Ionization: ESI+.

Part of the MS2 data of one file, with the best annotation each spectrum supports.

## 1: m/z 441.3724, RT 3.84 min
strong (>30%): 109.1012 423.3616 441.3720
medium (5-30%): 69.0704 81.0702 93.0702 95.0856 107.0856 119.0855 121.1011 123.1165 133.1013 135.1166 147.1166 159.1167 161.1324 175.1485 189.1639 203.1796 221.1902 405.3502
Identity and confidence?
The ion is C30H49O2+. Likely class: Prenol lipids. Confidence 1.00.

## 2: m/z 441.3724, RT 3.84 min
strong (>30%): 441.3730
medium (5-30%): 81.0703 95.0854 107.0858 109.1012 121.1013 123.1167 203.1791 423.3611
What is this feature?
The ion is C30H49O2+. Confidence 1.00.

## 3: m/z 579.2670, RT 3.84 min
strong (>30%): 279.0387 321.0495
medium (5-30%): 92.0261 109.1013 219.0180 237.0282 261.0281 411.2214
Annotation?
Unknown.

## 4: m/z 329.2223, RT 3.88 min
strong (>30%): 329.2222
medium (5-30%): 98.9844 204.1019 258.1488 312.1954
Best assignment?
The ion is C20H29N2O2+. Confidence 1.00.
Structure candidates for C20H25NO2 [M+NH4]+, most likely first: Ketorfanol, O=C1CCC2C3Cc4cccc(O)c4C2(CCN3CC2CC2)C1, p=0.30 | none of these, p=0.70

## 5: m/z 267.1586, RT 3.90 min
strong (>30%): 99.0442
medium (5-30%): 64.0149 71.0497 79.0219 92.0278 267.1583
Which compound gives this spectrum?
The ion is C15H23O4+. Confidence 0.97.
